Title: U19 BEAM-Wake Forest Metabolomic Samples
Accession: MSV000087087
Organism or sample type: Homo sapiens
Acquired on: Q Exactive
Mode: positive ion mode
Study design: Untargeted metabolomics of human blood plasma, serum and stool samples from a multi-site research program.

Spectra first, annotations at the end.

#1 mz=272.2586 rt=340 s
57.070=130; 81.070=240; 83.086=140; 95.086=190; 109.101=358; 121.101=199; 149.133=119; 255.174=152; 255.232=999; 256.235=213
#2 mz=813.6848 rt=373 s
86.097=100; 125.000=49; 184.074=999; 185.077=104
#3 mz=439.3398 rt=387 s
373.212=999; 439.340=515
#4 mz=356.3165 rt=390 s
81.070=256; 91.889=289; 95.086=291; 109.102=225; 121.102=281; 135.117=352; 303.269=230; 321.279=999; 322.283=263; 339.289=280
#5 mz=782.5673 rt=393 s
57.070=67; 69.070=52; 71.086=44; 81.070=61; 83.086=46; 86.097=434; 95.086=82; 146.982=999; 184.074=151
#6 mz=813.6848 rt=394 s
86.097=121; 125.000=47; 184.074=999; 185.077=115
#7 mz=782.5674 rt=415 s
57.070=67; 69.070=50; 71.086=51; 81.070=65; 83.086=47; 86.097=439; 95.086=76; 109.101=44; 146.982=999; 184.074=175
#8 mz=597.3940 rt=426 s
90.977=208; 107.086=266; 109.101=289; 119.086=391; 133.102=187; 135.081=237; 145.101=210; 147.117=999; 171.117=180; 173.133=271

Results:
1 (272.2586): Likely formula C16H30O2 ([M+NH4]+, ion C16H34NO2+).
Assigned peaks: 255.232: C16H31O2+ (NH3 lost); 149.133: C11H17+; 121.101: C9H13+; 109.101: C8H13+; 95.086: C7H11+; 83.086: C6H11+; 81.070: C6H9+; 57.070: C4H9+
2 (813.6848): Lipid: SM 42:2;O2 (C47H93N2O6P, [M+H]+).
Assigned peaks: 184.074: C5H15NO4P+; 125.000: C2H6O4P+; 86.097: C5H12N+
3 (439.3398): No annotation.
4 (356.3165): Likely formula C21H38O3 ([M+NH4]+, ion C21H42NO3+).
Assigned peaks: 339.289: C21H39O3+ (NH3 lost); 321.279: C21H37O2+ (H2O + NH3 lost); 303.269: C21H35O+ (2 H2O + NH3 lost); 135.117: C10H15+; 121.102: C9H13+; 109.102: C8H13+; 95.086: C7H11+; 81.070: C6H9+
5 (782.5673): Lipid PC 34:1 (C42H82NO8P, [M+Na]+); chains and positions are not fixed.
Assigned peaks: 146.982: C2H5NaO4P+; 95.086: C7H11+; 86.097: C5H12N+; 83.086: C6H11+; 81.070: C6H9+; 71.086: C5H11+; 69.070: C5H9+; 57.070: C4H9+
6 (813.6848): [M+H]+ of SM 42:2;O2, C47H93N2O6P (rule-based lipid annotation).
Assigned peaks: 184.074: C5H15NO4P+; 125.000: C2H6O4P+; 86.097: C5H12N+
7 (782.5674): Lipid PC 34:1 (C42H82NO8P, [M+Na]+); chains and positions are not fixed.
Assigned peaks: 146.982: C2H5NaO4P+; 109.101: C8H13+; 95.086: C7H11+; 86.097: C5H12N+; 83.086: C6H11+; 81.070: C6H9+; 71.086: C5H11+; 69.070: C5H9+; 57.070: C4H9+
8 (597.3940): Composition C40H53O4+; not identified further. Likely class: Prenol lipids.
Assigned peaks: 173.133: C13H17+; 171.117: C13H15+; 147.117: C11H15+; 145.101: C11H13+; 135.081: C9H11O+; 133.102: C10H13+; 119.086: C9H11+; 109.101: C8H13+; 107.086: C8H11+
